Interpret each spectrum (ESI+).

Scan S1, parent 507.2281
200.107;581 [C13H14NO+]
251.058;414 [C15H9NO3+•]
306.112;999 [C19H16NO3+]
307.120;976 [C19H17NO3+•]
355.107;563 [C22H15N2O3+ (loss of C10H16O)]
382.094;437 [C23H14N2O4+•]
383.102;581 [C23H15N2O4+ (loss of C9H16)]
438.157;699 [C27H22N2O4+•]
439.165;504 [C27H23N2O4+ (loss of C5H8)]
451.165;529 [C28H23N2O4+ (loss of C4H8)]
Call: C32H31N2O4+; most likely C32H30N2O4 as [M+H]+. No structure assigned. RT 2897 s.
Possible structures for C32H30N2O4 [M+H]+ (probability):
  Asterriquinone CT5, CC(C)=CCc1[nH]c2ccccc2c1C1=C(O)C(=O)C(c2c(CC=C(C)C)[nH]c3ccccc23)=C(O)C1=O 0.16
  CC(C)=CCc1ccc2c(C3=C(O)C(=O)C(c4c(CC=C(C)C)[nH]c5ccccc45)=C(O)C3=O)c[nH]c2c1 0.07
  Demethylasterriquinone B1, C=CC(C)(C)c1[nH]c2ccccc2c1C1=C(O)C(=O)C(c2c[nH]c3c(CC=C(C)C)cccc23)=C(O)C1=O 0.04
  something else 0.73

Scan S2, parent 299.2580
57.071;87 [C4H9+]
69.071;104 [C5H9+]
71.086;105 [C5H11+]
81.071;126 [C6H9+]
83.086;135 [C6H11+]
95.086;156 [C7H11+]
97.102;107 [C7H13+]
109.102;132 [C8H13+ (loss of C10H22O3)]
123.117;87 [C9H15+ (loss of C9H20O3)]
299.258;999 [precursor]
Call: Ion formula C18H35O3+; adduct and structure open. RT 2898 s.

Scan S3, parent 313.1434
57.071;29
89.060;30
91.055;999 [C7H7+]
92.058;15
95.050;12
121.065;32
149.023;508 [C8H5O3+ (loss of C11H16O)]
165.091;25
183.102;177 [C10H15O3+ (loss of C9H6O)]
184.105;23
Call: Ion formula C19H21O4+; adduct and structure open. Likely class: Benzene and substituted derivatives. RT 2903 s.

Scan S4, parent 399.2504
55.055;58
57.071;146 [C4H9+]
83.086;208 [C6H11+]
98.985;53 [H4O4P+]
101.097;320 [C6H13O+]
125.000;30 [C2H6O4P+]
143.010;135 [C2H8O5P+]
199.073;999 [C6H16O5P+]
243.099;39 [C8H20O6P+ (loss of C10H20O)]
299.162;275 [C12H28O6P+ (loss of C6H12O)]
Call: C18H39O7P, seen as [M+H]+. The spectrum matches Tri(butoxyethyl)phosphate, CCCCOCCOP(=O)(OCCOCCCC)OCCOCCCC (MSI level 2). Regioisomers cannot be ruled out by MS2. Belongs to Organic acids and derivatives / Organic phosphoric acids and derivatives. RT 2911 s.

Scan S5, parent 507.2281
200.107;524 [C13H14NO+]
251.058;461 [C15H9NO3+•]
306.112;999 [C19H16NO3+]
307.120;939 [C19H17NO3+•]
355.107;493 [C22H15N2O3+ (loss of C10H16O)]
382.095;405 [C23H14N2O4+•]
383.102;636
438.157;627 [C27H22N2O4+•]
439.165;498
451.165;460 [C28H23N2O4+ (loss of C4H8)]
Call: C32H31N2O4+; most likely C32H30N2O4 as [M+H]+. No structure assigned. RT 2914 s.
Possible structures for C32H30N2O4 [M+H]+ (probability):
  Asterriquinone CT5, CC(C)=CCc1[nH]c2ccccc2c1C1=C(O)C(=O)C(c2c(CC=C(C)C)[nH]c3ccccc23)=C(O)C1=O 0.16
  CC(C)=CCc1ccc2c(C3=C(O)C(=O)C(c4c(CC=C(C)C)[nH]c5ccccc45)=C(O)C3=O)c[nH]c2c1 0.07
  Demethylasterriquinone B1, C=CC(C)(C)c1[nH]c2ccccc2c1C1=C(O)C(=O)C(c2c[nH]c3c(CC=C(C)C)cccc23)=C(O)C1=O 0.04
  something else 0.73

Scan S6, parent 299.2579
69.071;101 [C5H9+]
71.086;104 [C5H11+]
81.071;116 [C6H9+]
83.086;128 [C6H11+]
95.086;151 [C7H11+]
97.102;98 [C7H13+]
109.102;144 [C8H13+ (loss of C10H22O3)]
147.080;93
271.206;94
299.258;999 [precursor]
Call: Ion formula C18H35O3+; adduct and structure open. RT 2917 s.

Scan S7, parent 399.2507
55.055;57
57.071;189 [C4H9+]
83.086;234 [C6H11+]
98.985;49 [H4O4P+]
101.097;331 [C6H13O+]
143.010;140 [C2H8O5P+]
199.073;999 [C6H16O5P+]
243.099;35 [C8H20O6P+ (loss of C10H20O)]
271.154;48
299.162;270 [C12H28O6P+ (loss of C6H12O)]
Call: Putatively Tri(butoxyethyl)phosphate (C18H39O7P, [M+H]+): C(CCC)OCCOP(=O)(OCCOCCCC)OCCOCCCC. Compound class: Organic acids and derivatives > Organic phosphoric acids and derivatives. RT 2927 s.

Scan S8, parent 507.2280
200.107;662 [C13H14NO+]
306.112;999 [C19H16NO3+]
307.120;939 [C19H17NO3+•]
355.108;796 [C22H15N2O3+ (loss of C10H16O)]
383.103;639 [C23H15N2O4+ (loss of C9H16)]
411.170;537 [C26H23N2O3+ (loss of C6H8O)]
423.134;465 [C26H19N2O4+ (loss of C6H12)]
438.157;759 [C27H22N2O4+•]
439.165;492 [C27H23N2O4+ (loss of C5H8)]
451.165;494 [C28H23N2O4+ (loss of C4H8)]
Call: C32H31N2O4+; most likely C32H30N2O4 as [M+H]+. No structure assigned. RT 2931 s.
Possible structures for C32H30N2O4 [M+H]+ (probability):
  Asterriquinone CT5, CC(C)=CCc1[nH]c2ccccc2c1C1=C(O)C(=O)C(c2c(CC=C(C)C)[nH]c3ccccc23)=C(O)C1=O 0.16
  CC(C)=CCc1ccc2c(C3=C(O)C(=O)C(c4c(CC=C(C)C)[nH]c5ccccc45)=C(O)C3=O)c[nH]c2c1 0.07
  Demethylasterriquinone B1, C=CC(C)(C)c1[nH]c2ccccc2c1C1=C(O)C(=O)C(c2c[nH]c3c(CC=C(C)C)cccc23)=C(O)C1=O 0.04
  something else 0.73

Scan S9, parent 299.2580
69.071;95 [C5H9+]
71.086;109 [C5H11+]
81.070;124 [C6H9+]
83.086;135 [C6H11+]
95.086;148 [C7H11+]
97.102;104 [C7H13+]
109.101;123 [C8H13+ (loss of C10H22O3)]
123.117;96 [C9H15+ (loss of C9H20O3)]
253.195;136
299.258;999 [precursor]
Call: Ion formula C18H35O3+; adduct and structure open. RT 2935 s.
Possible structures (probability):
  FA 18:1+1O, CCCCCCCCC1OC1CCCCCCCC(=O)O as [M+H]+ 0.10
  9,10-Dihydroxystearic acid, CCCCCCCCC(O)C(O)CCCCCCCC(=O)O as [M+H-H2O]+ 0.05
  something else 0.85

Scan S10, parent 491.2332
339.113;228 [C22H15N2O2+ (loss of C10H16O)]
366.100;285 [C23H14N2O3+•]
367.107;270
379.107;179 [C24H15N2O3+ (loss of C8H16)]
393.123;367
407.175;198 [C27H23N2O2+ (loss of C5H8O)]
422.162;999 [C27H22N2O3+•]
423.169;525
435.170;622 [C28H23N2O3+ (loss of C4H8)]
449.186;411 [C29H25N2O3+ (loss of C3H6)]
Call: Ion formula C32H31N2O3+; adduct and structure open. Likely class: Prenol lipids. RT 2940 s.

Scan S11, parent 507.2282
260.107;201 [C18H14NO+]
278.117;214 [C18H16NO2+]
279.125;558 [C18H17NO2+•]
306.112;224 [C19H16NO3+]
307.120;190
343.107;182
355.107;999 [C22H15N2O3+ (loss of C10H16O)]
393.159;322 [C26H21N2O2+ (loss of C6H10O2)]
411.170;984 [C26H23N2O3+ (loss of C6H8O)]
438.157;197
Call: C32H31N2O4+; most likely C32H30N2O4 as [M+H]+. No structure assigned. RT 2947 s.

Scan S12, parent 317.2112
109.101;99 [C8H13+]
123.117;149 [C9H15+ (loss of C11H14O3)]
147.080;127 [C10H11O+ (loss of C10H18O2)]
165.091;135 [C10H13O2+ (loss of C10H16O)]
229.122;140 [C15H17O2+ (loss of C5H12O)]
239.179;141 [C18H23+ (loss of C2H6O3)]
271.205;250 [C19H27O+ (loss of CH2O2)]
281.190;130 [C20H25O+ (loss of 2 H2O)]
299.200;345 [C20H27O2+ (loss of H2O)]
317.211;999 [precursor]
Call: Ion formula C20H29O3+; adduct and structure open. RT 2948 s.

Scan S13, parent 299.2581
69.071;104 [C5H9+]
71.086;100 [C5H11+]
81.070;137 [C6H9+]
83.086;130 [C6H11+]
95.086;153 [C7H11+]
97.102;125 [C7H13+]
109.102;145 [C8H13+ (loss of C10H22O3)]
123.117;97 [C9H15+ (loss of C9H20O3)]
280.235;121
299.258;999 [precursor]
Call: Ion formula C18H35O3+; adduct and structure open. RT 2950 s.
Possible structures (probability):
  9,10-Dihydroxystearic acid, CCCCCCCCC(O)C(O)CCCCCCCC(=O)O as [M+H-H2O]+ 0.11
  FA 18:1+1O, CCCCCCCCC1OC1CCCCCCCC(=O)O as [M+H]+ 0.09
  something else 0.80

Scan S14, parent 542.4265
57.071;97 [C4H9+]
71.086;152 [C5H11+]
85.102;199 [C6H13+]
89.060;999 [C4H9O2+]
117.091;80 [C6H13O2+]
133.086;761 [C6H13O3+]
155.179;56 [C11H23+]
177.112;259 [C8H17O4+]
243.232;94 [C15H31O2+]
371.228;63 [C16H35O9+ (loss of C11H25N)]
Call: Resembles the [M+NH4]+ spectrum of Polidocanol (CCCCCCCCCCCCOCCOCCOCCOCCOCCOCCOCCOCCOCCO, m/z 600.4681); the precursor differs by -C3H6O. (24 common, 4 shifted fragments) Likely C27H56O9, observed as [M+NH4]+. RT 2954 s.

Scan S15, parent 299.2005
81.071;138 [C6H9+]
83.086;151 [C6H11+]
95.086;191 [C7H11+]
109.102;189 [C8H13+ (loss of C12H14O2)]
123.117;149 [C9H15+ (loss of C11H12O2)]
211.148;221 [C16H19+ (loss of C4H8O2)]
253.195;284 [C19H25+ (loss of CH2O2)]
280.235;179
281.190;183 [C20H25O+ (loss of H2O)]
299.201;999 [precursor]
Call: Ion formula C20H27O2+; adduct and structure open. RT 2963 s.

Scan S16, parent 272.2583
62.061;97 [C2H8NO+]
71.086;43 [C5H11+]
72.045;77 [C3H6NO+]
90.056;95 [C3H8NO2+ (loss of C13H26)]
95.086;39 [C7H11+ (loss of C9H23NO2)]
109.101;33
244.263;874 [C15H34NO+ (loss of CO)]
245.267;33
254.248;360 [C16H32NO+ (loss of H2O)]
272.258;999 [precursor]
Call: C16H34NO2+; most likely C16H33NO2 as [M+H]+. No structure assigned. RT 2976 s.

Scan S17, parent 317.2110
123.117;165 [C9H15+ (loss of C11H14O3)]
147.080;141 [C10H11O+ (loss of C10H18O2)]
165.091;140 [C10H13O2+ (loss of C10H16O)]
229.122;151 [C15H17O2+ (loss of C5H12O)]
239.179;133 [C18H23+ (loss of C2H6O3)]
257.190;102 [C18H25O+ (loss of C2H4O2)]
271.206;241 [C19H27O+ (loss of CH2O2)]
281.190;157 [C20H25O+ (loss of 2 H2O)]
299.201;381 [C20H27O2+ (loss of H2O)]
317.211;999 [precursor]
Call: Ion formula C20H29O3+; adduct and structure open. RT 2980 s.

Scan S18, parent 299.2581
69.071;125 [C5H9+]
81.070;183 [C6H9+]
83.086;149 [C6H11+]
95.086;200 [C7H11+]
97.102;134 [C7H13+]
109.101;179 [C8H13+ (loss of C10H22O3)]
123.117;126 [C9H15+ (loss of C9H20O3)]
253.195;171
280.235;196
299.258;999 [precursor]
Call: Ion formula C18H35O3+; adduct and structure open. RT 2981 s.

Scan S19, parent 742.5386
81.070;86 [C6H9+]
89.060;55
95.086;74 [C7H11+]
109.102;55 [C8H13+]
184.073;67 [C5H15NO4P+]
263.237;66 [C18H31O+]
265.253;80 [C18H33O+]
600.507;118
601.518;999 [C39H69O4+ (loss of C2H8NO4P)]
602.522;109
Call: Ion formula C41H77NO8P+; adduct and structure open. Likely class: Glycerophospholipids. RT 2987 s.

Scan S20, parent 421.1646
279.065;159 [C17H11O4+ (loss of C8H14O2)]
317.117;31
319.096;58 [C20H15O4+ (loss of C5H10O2)]
333.112;41 [C21H17O4+ (loss of C4H8O2)]
334.120;999 [C21H18O4+•]
335.123;60
385.143;31
389.138;57 [C24H21O5+ (loss of CH4O)]
403.154;53 [C25H23O5+ (loss of H2O)]
421.165;113 [precursor]
Call: Ion formula C25H25O6+; adduct and structure open. RT 2989 s.

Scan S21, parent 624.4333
72.081;229 [C4H10N+]
86.097;129 [C5H12N+]
89.060;165
133.086;162
307.263;328 [C20H35O2+]
324.261;153 [C13H34N5O4+]
325.274;999
351.264;304
369.275;176
482.359;113 [C26H48N3O5+ (loss of C6H10N2O2)]
Call: C32H58N5O7+; most likely C32H57N5O7 as [M+H]+. No structure assigned. Likely class: Peptidomimetics. RT 2989 s.
Possible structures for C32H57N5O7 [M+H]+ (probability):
  emericellamide F, CCCCCCCCC(C)C1CC(=O)NCC(=O)NC(C(C)C)C(=O)NC(CC(C)C)C(=O)NC(C)C(=O)NC(C)C(=O)O1 0.24
  emericellamide E, CCCCCCCCCC1OC(=O)C(C)NC(=O)C(C)NC(=O)C(CC(C)C)NC(=O)C(C(C)C)NC(=O)CNC(=O)C1C 0.11
  something else 0.65

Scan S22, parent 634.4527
71.086;223 [C5H11+ (piece *CCCCC)]
85.102;193 [C6H13+ (piece *CCCCCC)]
87.045;180 [C4H7O2+]
89.060;945 [C4H9O2+ (piece *CCOCCO)]
133.086;999 [C6H13O3+ (piece *CCOCCOCCO)]
165.091;179 [C10H13O2+]
177.112;310 [C8H17O4+ (piece *CCOCCOCCOCCO)]
247.206;252 [C17H27O+ (piece *CCOc1ccc(CCCCCCCCC)cc1)]
291.232;590 [C19H31O2+ (piece *CCOCCOc1ccc(CCCCCCCCC)cc1)]
335.258;105 [C21H35O3+ (piece *CCOCCOCCOc1ccc(CCCCCCCCC)cc1)]
Call: C33H60O10, seen as [M+NH4]+. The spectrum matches Nonoxynol-9, CCCCCCCCCc1ccc(OCCOCCOCCOCCOCCOCCOCCOCCOCCO)cc1 (MSI level 2). Class: Benzenoids > Phenol ethers. RT 2990 s.

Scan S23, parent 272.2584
62.061;49 [C2H8NO+]
72.045;34 [C3H6NO+]
90.055;50 [C3H8NO2+ (loss of C13H26)]
95.086;30
109.101;28
244.263;755 [C15H34NO+ (loss of CO)]
245.267;29
254.248;303 [C16H32NO+ (loss of H2O)]
255.174;38
272.258;999 [precursor]
Call: C16H34NO2+; most likely C16H33NO2 as [M+H]+. No structure assigned. RT 2993 s.

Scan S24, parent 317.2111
123.117;161 [C9H15+ (loss of C11H14O3)]
147.080;139 [C10H11O+ (loss of C10H18O2)]
165.091;133 [C10H13O2+ (loss of C10H16O)]
189.091;99 [C12H13O2+ (loss of C8H16O)]
229.122;140 [C15H17O2+ (loss of C5H12O)]
239.179;151 [C18H23+ (loss of C2H6O3)]
271.206;211 [C19H27O+ (loss of CH2O2)]
281.190;139 [C20H25O+ (loss of 2 H2O)]
299.201;346 [C20H27O2+ (loss of H2O)]
317.211;999 [precursor]
Call: Ion formula C20H29O3+; adduct and structure open. RT 2996 s.

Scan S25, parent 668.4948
89.060;170 [C4H9O2+]
133.086;147 [C6H13O3+]
177.112;36
184.073;66
245.226;39
307.263;204 [C20H35O2+]
323.258;58 [C20H35O3+]
324.261;70
325.274;999 [C20H37O3+]
326.277;44
Call: C34H70NO11+; most likely C34H66O11 as [M+NH4]+. No structure assigned. RT 2999 s.

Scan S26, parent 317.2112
109.102;118 [C8H13+]
123.117;167 [C9H15+ (loss of C11H14O3)]
147.080;130 [C10H11O+ (loss of C10H18O2)]
165.091;147 [C10H13O2+ (loss of C10H16O)]
229.122;145 [C15H17O2+ (loss of C5H12O)]
239.179;144 [C18H23+ (loss of C2H6O3)]
271.205;239 [C19H27O+ (loss of CH2O2)]
281.190;146 [C20H25O+ (loss of 2 H2O)]
299.200;358 [C20H27O2+ (loss of H2O)]
317.211;999 [precursor]
Call: Ion formula C20H29O3+; adduct and structure open. RT 3013 s.

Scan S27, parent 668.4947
89.060;155 [C4H9O2+]
133.086;134 [C6H13O3+]
177.112;31
245.227;29
263.237;23
307.263;167 [C20H35O2+]
323.258;24
324.262;31
325.274;999 [C20H37O3+]
326.277;43
Call: C34H70NO11+; most likely C34H66O11 as [M+NH4]+. No structure assigned. RT 3016 s.

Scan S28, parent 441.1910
69.071;185 [C5H9+]
267.065;142 [C16H11O4+ (loss of C9H18O3)]
268.073;490 [C16H12O4+•]
293.081;686 [C18H13O4+ (loss of C7H16O3)]
323.091;122 [C19H15O5+ (loss of C6H14O2)]
336.135;999 [C21H20O4+•]
337.139;79
355.117;453 [C20H19O6+ (loss of C5H10O)]
391.154;836 [C24H23O5+ (loss of CH6O2)]
423.180;118 [C25H27O6+ (loss of H2O)]
Call: C25H29O7+; most likely C25H28O7 as [M+H]+. No structure assigned. Likely class: Benzopyrans. RT 3021 s.

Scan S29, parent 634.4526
71.086;197 [C5H11+ (piece *CCCCC)]
85.102;176 [C6H13+ (piece *CCCCCC)]
87.045;172 [C4H7O2+]
89.060;989 [C4H9O2+ (piece *CCOCCO)]
133.086;999 [C6H13O3+ (piece *CCOCCOCCO)]
165.091;157 [C10H13O2+]
177.112;290 [C8H17O4+ (piece *CCOCCOCCOCCO)]
247.206;213 [C17H27O+ (piece *CCOc1ccc(CCCCCCCCC)cc1)]
291.232;589 [C19H31O2+ (piece *CCOCCOc1ccc(CCCCCCCCC)cc1)]
335.258;103 [C21H35O3+ (piece *CCOCCOCCOc1ccc(CCCCCCCCC)cc1)]
Call: C33H60O10, seen as [M+NH4]+. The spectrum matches Nonoxynol-9, O(CCOCCOCCOCCOCCOCCOCCO)CCOCCOc1ccc(CCCCCCCCC)cc1 (MSI level 2). Compound class: Benzenoids > Phenol ethers. RT 3024 s.

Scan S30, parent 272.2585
62.061;34
90.056;28
95.086;36
109.102;25
123.117;25
244.263;999 [C15H34NO+ (loss of CO)]
245.267;47
254.248;388 [C16H32NO+ (loss of H2O)]
255.232;36
272.258;878 [precursor]
Call: C16H34NO2+; most likely C16H33NO2 as [M+H]+. No structure assigned. RT 3025 s.

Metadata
Organism or sample type: Aspergillus nidulans
Instrument: Q Exactive
Preparation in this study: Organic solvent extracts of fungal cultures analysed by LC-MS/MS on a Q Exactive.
Run details: strain: FGSC A4; genotype: wild type; extract: organic solvent extract
Title: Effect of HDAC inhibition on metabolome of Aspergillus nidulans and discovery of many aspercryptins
